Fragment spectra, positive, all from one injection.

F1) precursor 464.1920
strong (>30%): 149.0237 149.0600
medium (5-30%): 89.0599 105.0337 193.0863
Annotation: Ion C23H30NO9+, likely [M+NH4]+ of C23H26O9; structure open. Likely class: Benzene and substituted derivatives. Observed at 4.2 min.
Annotated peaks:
  89.0599 C4H9O2+
  105.0337 C7H5O+
  149.0237 C8H5O3+
  149.0600 C9H9O2+
  193.0863 C11H13O3+
Structure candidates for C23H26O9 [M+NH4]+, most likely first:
  O=C(OCCOCCOC(=O)c1ccccc1C(=O)OCCOCCO)c1ccccc1 (in silico), p=0.23
  not listed, p=0.77

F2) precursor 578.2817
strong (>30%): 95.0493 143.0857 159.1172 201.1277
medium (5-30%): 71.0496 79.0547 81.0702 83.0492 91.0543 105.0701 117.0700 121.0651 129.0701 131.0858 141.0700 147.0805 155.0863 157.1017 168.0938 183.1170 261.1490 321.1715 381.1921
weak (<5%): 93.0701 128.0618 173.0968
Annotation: Ion C26H44NO13+, likely [M+NH4]+ of C26H40O13; structure open. Observed at 4.1 min.
Annotated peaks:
  71.0496 C4H7O+
  79.0547 C6H7+
  81.0702 C6H9+
  83.0492 C5H7O+
  91.0543 C7H7+
  93.0701 C7H9+
  95.0493 C6H7O+
  105.0701 C8H9+
  117.0700 C9H9+
  121.0651 C8H9O+
  129.0701 C10H9+
  131.0858 C10H11+
  141.0700 C11H9+
  143.0857 C11H11+
  147.0805 C10H11O+
  155.0863 C12H11+
  157.1017 C12H13+
  159.1172 C12H15+
  173.0968 C12H13O+
  183.1170 C14H15+
  201.1277 C14H17O+
  261.1490 C16H21O3+
  381.1921 C20H29O7+

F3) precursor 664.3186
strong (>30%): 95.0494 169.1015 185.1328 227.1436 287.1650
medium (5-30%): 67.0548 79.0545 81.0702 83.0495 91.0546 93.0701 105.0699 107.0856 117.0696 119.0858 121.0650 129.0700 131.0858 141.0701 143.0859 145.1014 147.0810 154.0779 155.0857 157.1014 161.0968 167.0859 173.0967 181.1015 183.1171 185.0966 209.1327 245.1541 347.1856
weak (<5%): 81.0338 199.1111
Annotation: Ion C30H50NO15+, likely [M+NH4]+ of C30H46O15; structure open. Observed at 4.3 min.
Annotated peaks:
  67.0548 C5H7+
  79.0545 C6H7+
  81.0338 C5H5O+
  81.0702 C6H9+
  83.0495 C5H7O+
  91.0546 C7H7+
  93.0701 C7H9+
  95.0494 C6H7O+
  105.0699 C8H9+
  107.0856 C8H11+
  117.0696 C9H9+
  119.0858 C9H11+
  121.0650 C8H9O+
  129.0700 C10H9+
  131.0858 C10H11+
  141.0701 C11H9+
  143.0859 C11H11+
  145.1014 C11H13+
  147.0810 C10H11O+
  155.0857 C12H11+
  157.1014 C12H13+
  161.0968 C11H13O+
  167.0859 C13H11+
  169.1015 C13H13+
  173.0967 C12H13O+
  181.1015 C14H13+
  183.1171 C14H15+
  185.0966 C13H13O+
  185.1328 C14H17+
  199.1111 C14H15O+
  209.1327 C16H17+
  227.1436 C16H19O+
  245.1541 C16H21O2+
  287.1650 C18H23O3+
  347.1856 C20H27O5+

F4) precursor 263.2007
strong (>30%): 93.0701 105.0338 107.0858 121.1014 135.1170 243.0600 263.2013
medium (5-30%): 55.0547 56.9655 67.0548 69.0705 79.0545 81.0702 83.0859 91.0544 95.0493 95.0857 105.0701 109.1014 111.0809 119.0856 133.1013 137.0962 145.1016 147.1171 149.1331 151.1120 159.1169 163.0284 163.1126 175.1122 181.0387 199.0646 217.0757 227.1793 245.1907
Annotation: The ion is C17H27O2+. Observed at 4.2 min.
Annotated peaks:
  55.0547 C4H7+
  67.0548 C5H7+
  69.0705 C5H9+
  79.0545 C6H7+
  81.0702 C6H9+
  83.0859 C6H11+
  91.0544 C7H7+
  93.0701 C7H9+
  95.0493 C6H7O+
  95.0857 C7H11+
  105.0338 C7H5O+
  105.0701 C8H9+
  107.0858 C8H11+
  109.1014 C8H13+
  111.0809 C7H11O+
  119.0856 C9H11+
  121.1014 C9H13+
  133.1013 C10H13+
  135.1170 C10H15+
  137.0962 C9H13O+
  145.1016 C11H13+
  147.1171 C11H15+
  149.1331 C11H17+
  151.1120 C10H15O+
  159.1169 C12H15+
  163.1126 C11H15O+
  175.1122 C12H15O+ (loss of C5H12O)
  227.1793 C17H23+ (loss of 2 H2O)
  245.1907 C17H25O+ (loss of H2O)
  263.2013 C17H27O2+ precursor

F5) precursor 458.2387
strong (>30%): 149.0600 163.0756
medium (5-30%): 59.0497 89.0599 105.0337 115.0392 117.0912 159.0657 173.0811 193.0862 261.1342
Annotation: Ion C22H36NO9+, likely [M+NH4]+ of C22H32O9; structure open. Likely class: Benzene and substituted derivatives. Observed at 4.4 min.
Annotated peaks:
  59.0497 C3H7O+
  89.0599 C4H9O2+
  105.0337 C7H5O+
  115.0392 C5H7O3+
  117.0912 C6H13O2+
  149.0600 C9H9O2+
  159.0657 C7H11O4+
  163.0756 C10H11O2+
  173.0811 C8H13O4+
  193.0862 C11H13O3+
  261.1342 C12H21O6+

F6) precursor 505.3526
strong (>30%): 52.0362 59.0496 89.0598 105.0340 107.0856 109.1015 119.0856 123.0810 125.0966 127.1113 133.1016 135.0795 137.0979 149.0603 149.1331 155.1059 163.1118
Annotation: The ion is C30H49O6+. Observed at 4.2 min.
Annotated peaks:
  59.0496 C3H7O+
  105.0340 C7H5O+
  107.0856 C8H11+
  109.1015 C8H13+
  119.0856 C9H11+
  123.0810 C8H11O+
  125.0966 C8H13O+
  127.1113 C8H15O+
  133.1016 C10H13+
  149.0603 C9H9O2+
  149.1331 C11H17+
  155.1059 C9H15O2+
  163.1118 C11H15O+
Structure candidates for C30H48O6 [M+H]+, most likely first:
  Myrianthic acid, CC1CCC2(C(=O)O)CCC3(C)C(=CCC4C5(C)CC(O)C(O)C(C)(CO)C5CCC43C)C2C1(C)O, p=0.09
  CC1CCC2OC3(O)CCC2(CCC3=O)C1(C)CCC1(C)C(C)CCC2OC(C)(C)C3(O)CCC21O3, p=0.05
  not listed, p=0.86

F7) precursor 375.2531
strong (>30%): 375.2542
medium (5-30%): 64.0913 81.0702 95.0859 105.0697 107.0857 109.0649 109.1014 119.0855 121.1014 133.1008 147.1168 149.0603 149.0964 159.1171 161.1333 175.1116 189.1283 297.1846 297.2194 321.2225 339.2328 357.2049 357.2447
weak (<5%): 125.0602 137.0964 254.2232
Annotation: The ion is C23H35O4+. Observed at 4.1 min.
Annotated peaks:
  81.0702 C6H9+
  95.0859 C7H11+
  105.0697 C8H9+
  107.0857 C8H11+
  109.0649 C7H9O+
  109.1014 C8H13+
  119.0855 C9H11+
  121.1014 C9H13+
  125.0602 C7H9O2+
  133.1008 C10H13+
  137.0964 C9H13O+
  147.1168 C11H15+
  149.0603 C9H9O2+
  149.0964 C10H13O+
  159.1171 C12H15+
  161.1333 C12H17+
  175.1116 C12H15O+
  189.1283 C13H17O+
  297.1846 C20H25O2+ (loss of C3H10O2)
  321.2225 C23H29O+ (loss of 3 H2O)
  339.2328 C23H31O2+ (loss of 2 H2O)
  375.2542 C23H35O4+ precursor

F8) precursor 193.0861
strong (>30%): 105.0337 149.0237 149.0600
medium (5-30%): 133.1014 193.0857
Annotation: The ion is C11H13O3+. Observed at 4.2 min.
Annotated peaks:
  105.0337 C7H5O+ (loss of C4H8O2)
  149.0237 C8H5O3+ (loss of C3H8)
  149.0600 C9H9O2+ (loss of C2H4O)
  193.0857 C11H13O3+ precursor
Structure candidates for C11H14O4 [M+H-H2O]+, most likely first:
  2-(2-Hydroxyethoxy)ethyl benzoate, O=C(OCCOCCO)c1ccccc1, p=0.36
  not listed, p=0.64

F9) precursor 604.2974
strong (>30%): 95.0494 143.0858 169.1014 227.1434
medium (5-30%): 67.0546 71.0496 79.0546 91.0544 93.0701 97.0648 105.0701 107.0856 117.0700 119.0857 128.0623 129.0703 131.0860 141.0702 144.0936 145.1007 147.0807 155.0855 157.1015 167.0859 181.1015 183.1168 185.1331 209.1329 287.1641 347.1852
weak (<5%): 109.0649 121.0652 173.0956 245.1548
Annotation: Ion C28H46NO13+, likely [M+NH4]+ of C28H42O13; structure open. Observed at 4.3 min.
Annotated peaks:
  67.0546 C5H7+
  71.0496 C4H7O+
  79.0546 C6H7+
  91.0544 C7H7+
  93.0701 C7H9+
  95.0494 C6H7O+
  97.0648 C6H9O+
  105.0701 C8H9+
  107.0856 C8H11+
  109.0649 C7H9O+
  117.0700 C9H9+
  119.0857 C9H11+
  121.0652 C8H9O+
  129.0703 C10H9+
  131.0860 C10H11+
  141.0702 C11H9+
  143.0858 C11H11+
  145.1007 C11H13+
  147.0807 C10H11O+
  155.0855 C12H11+
  157.1015 C12H13+
  167.0859 C13H11+
  169.1014 C13H13+
  173.0956 C12H13O+
  181.1015 C14H13+
  183.1168 C14H15+
  185.1331 C14H17+
  209.1329 C16H17+
  227.1434 C16H19O+
  245.1548 C16H21O2+
  287.1641 C18H23O3+
  347.1852 C20H27O5+

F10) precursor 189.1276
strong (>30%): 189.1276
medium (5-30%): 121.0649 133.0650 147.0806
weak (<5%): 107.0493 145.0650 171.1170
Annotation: The ion is C13H17O+. Observed at 4.0 min.
Annotated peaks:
  107.0493 C7H7O+ (loss of C6H10)
  121.0649 C8H9O+ (loss of C5H8)
  133.0650 C9H9O+ (loss of C4H8)
  145.0650 C10H9O+ (loss of C3H8)
  147.0806 C10H11O+ (loss of C3H6)
  171.1170 C13H15+ (loss of H2O)
  189.1276 C13H17O+ precursor

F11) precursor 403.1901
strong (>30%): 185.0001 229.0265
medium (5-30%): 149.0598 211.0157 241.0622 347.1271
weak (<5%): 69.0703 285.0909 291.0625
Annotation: Unassigned. Observed at 4.4 min.

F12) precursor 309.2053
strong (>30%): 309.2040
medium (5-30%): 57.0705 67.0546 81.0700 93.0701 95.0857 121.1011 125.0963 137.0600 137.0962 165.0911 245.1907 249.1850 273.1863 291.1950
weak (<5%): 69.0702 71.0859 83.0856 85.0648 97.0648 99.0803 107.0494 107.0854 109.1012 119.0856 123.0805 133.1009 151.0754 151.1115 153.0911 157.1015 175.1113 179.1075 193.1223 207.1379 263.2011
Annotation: No annotation. Observed at 4.3 min.

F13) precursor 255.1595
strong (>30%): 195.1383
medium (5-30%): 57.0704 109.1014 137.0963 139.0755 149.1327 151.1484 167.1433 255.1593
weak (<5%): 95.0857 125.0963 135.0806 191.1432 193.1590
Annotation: The ion is C14H23O4+. Observed at 4.1 min.
Annotated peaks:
  57.0704 C4H9+
  95.0857 C7H11+
  109.1014 C8H13+
  125.0963 C8H13O+
  135.0806 C9H11O+
  137.0963 C9H13O+
  139.0755 C8H11O2+
  149.1327 C11H17+
  151.1484 C11H19+
  167.1433 C11H19O+ (loss of C3H4O3)
  191.1432 C13H19O+ (loss of CH2O2 + H2O)
  193.1590 C13H21O+ (loss of CH2O3)
  195.1383 C12H19O2+ (loss of C2H4O2)
  255.1593 C14H23O4+ precursor

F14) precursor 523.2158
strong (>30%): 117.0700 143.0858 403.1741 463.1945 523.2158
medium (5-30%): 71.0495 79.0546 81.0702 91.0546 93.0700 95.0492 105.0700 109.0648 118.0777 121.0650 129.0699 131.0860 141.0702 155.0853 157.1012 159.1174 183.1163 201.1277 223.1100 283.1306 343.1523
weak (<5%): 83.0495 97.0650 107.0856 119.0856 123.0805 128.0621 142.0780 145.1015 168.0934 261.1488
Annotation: Ion C24H36NaO11+, likely [M+Na]+ of C24H36O11; structure open. Observed at 4.1 min.
Annotated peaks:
  71.0495 C4H7O+
  79.0546 C6H7+
  81.0702 C6H9+
  83.0495 C5H7O+
  91.0546 C7H7+
  93.0700 C7H9+
  95.0492 C6H7O+
  97.0650 C6H9O+
  105.0700 C8H9+
  107.0856 C8H11+
  109.0648 C7H9O+
  117.0700 C9H9+
  119.0856 C9H11+
  121.0650 C8H9O+
  123.0805 C8H11O+
  129.0699 C10H9+
  131.0860 C10H11+
  141.0702 C11H9+
  143.0858 C11H11+
  145.1015 C11H13+
  155.0853 C12H11+
  157.1012 C12H13+
  159.1174 C12H15+
  183.1163 C14H15+
  201.1277 C14H17O+
  223.1100 C14H16NaO+
  261.1488 C16H21O3+
  283.1306 C16H20NaO3+
  343.1523 C18H24NaO5+
  463.1945 C22H32NaO9+ (loss of C2H4O2)
  523.2158 C24H36NaO11+ precursor

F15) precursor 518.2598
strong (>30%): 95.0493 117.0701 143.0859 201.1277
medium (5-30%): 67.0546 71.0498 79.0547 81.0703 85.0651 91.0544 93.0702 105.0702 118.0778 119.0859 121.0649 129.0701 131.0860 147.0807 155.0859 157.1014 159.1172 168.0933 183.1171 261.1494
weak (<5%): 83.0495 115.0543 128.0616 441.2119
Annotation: Ion C24H40NO11+, likely [M+NH4]+ of C24H36O11; structure open. Observed at 4.1 min.
Annotated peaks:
  67.0546 C5H7+
  71.0498 C4H7O+
  79.0547 C6H7+
  81.0703 C6H9+
  83.0495 C5H7O+
  85.0651 C5H9O+
  91.0544 C7H7+
  93.0702 C7H9+
  95.0493 C6H7O+
  105.0702 C8H9+
  115.0543 C9H7+
  117.0701 C9H9+
  119.0859 C9H11+
  121.0649 C8H9O+
  129.0701 C10H9+
  131.0860 C10H11+
  143.0859 C11H11+
  147.0807 C10H11O+
  155.0859 C12H11+
  157.1014 C12H13+
  159.1172 C12H15+
  183.1171 C14H15+
  201.1277 C14H17O+
  261.1494 C16H21O3+
  441.2119 C22H33O9+ (loss of C2H7NO2)

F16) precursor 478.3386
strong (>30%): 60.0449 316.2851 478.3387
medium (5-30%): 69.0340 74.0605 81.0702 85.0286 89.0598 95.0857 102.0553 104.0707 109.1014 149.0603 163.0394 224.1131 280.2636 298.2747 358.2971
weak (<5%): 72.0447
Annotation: The ion is C24H48NO8+. Likely class: Sphingolipids. Observed at 4.4 min.
Annotated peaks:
  60.0449 C2H6NO+
  69.0340 C4H5O+
  72.0447 C3H6NO+
  74.0605 C3H8NO+
  81.0702 C6H9+
  85.0286 C4H5O2+
  89.0598 C4H9O2+
  95.0857 C7H11+
  102.0553 C4H8NO2+
  104.0707 C4H10NO2+
  109.1014 C8H13+
  149.0603 C9H9O2+
  163.0394 C9H7O3+
  224.1131 C8H18NO6+
  280.2636 C18H34NO+
  298.2747 C18H36NO2+
  316.2851 C18H38NO3+
  358.2971 C20H40NO4+
  478.3387 C24H48NO8+ precursor

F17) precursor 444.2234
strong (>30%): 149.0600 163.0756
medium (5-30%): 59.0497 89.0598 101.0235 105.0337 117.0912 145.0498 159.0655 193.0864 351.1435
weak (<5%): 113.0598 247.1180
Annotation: Ion C21H34NO9+, likely [M+NH4]+ of C21H30O9; structure open. Likely class: Benzene and substituted derivatives. Observed at 4.1 min.
Annotated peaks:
  59.0497 C3H7O+
  89.0598 C4H9O2+
  101.0235 C4H5O3+
  105.0337 C7H5O+
  113.0598 C6H9O2+
  117.0912 C6H13O2+
  145.0498 C6H9O4+
  149.0600 C9H9O2+
  159.0655 C7H11O4+
  163.0756 C10H11O2+
  193.0864 C11H13O3+
  247.1180 C11H19O6+
  351.1435 C18H23O7+ (loss of C3H11NO2)

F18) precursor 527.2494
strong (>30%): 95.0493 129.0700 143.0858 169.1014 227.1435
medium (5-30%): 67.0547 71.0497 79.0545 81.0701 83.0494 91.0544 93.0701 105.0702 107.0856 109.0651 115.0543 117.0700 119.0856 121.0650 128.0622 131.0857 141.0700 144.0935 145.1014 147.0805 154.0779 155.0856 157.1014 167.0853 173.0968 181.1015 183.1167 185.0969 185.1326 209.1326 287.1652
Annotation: The ion is C26H39O11+. Observed at 4.3 min.
Annotated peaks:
  67.0547 C5H7+
  71.0497 C4H7O+
  79.0545 C6H7+
  81.0701 C6H9+
  83.0494 C5H7O+
  91.0544 C7H7+
  93.0701 C7H9+
  95.0493 C6H7O+
  105.0702 C8H9+
  107.0856 C8H11+
  109.0651 C7H9O+
  115.0543 C9H7+
  117.0700 C9H9+
  119.0856 C9H11+
  121.0650 C8H9O+
  128.0622 C10H8+•
  129.0700 C10H9+
  131.0857 C10H11+
  141.0700 C11H9+
  143.0858 C11H11+
  144.0935 C11H12+•
  145.1014 C11H13+
  147.0805 C10H11O+
  155.0856 C12H11+
  157.1014 C12H13+
  167.0853 C13H11+
  169.1014 C13H13+
  173.0968 C12H13O+
  181.1015 C14H13+
  183.1167 C14H15+
  185.0969 C13H13O+
  185.1326 C14H17+
  209.1326 C16H17+
  227.1435 C16H19O+
  287.1652 C18H23O3+

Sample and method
Species: Homo sapiens
MS platform: Q Exactive
Study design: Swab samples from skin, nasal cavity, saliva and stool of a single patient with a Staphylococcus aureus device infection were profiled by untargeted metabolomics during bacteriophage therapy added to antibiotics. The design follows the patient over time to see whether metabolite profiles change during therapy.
Extract: ethanol-water (1:1)
Material: skin swab
Method: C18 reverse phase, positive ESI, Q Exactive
Clinical group: Staphylococcus aureus device infection
Treatment: bacteriophage therapy with antibiotics
Time: day 13
Data set: Bacteriophage
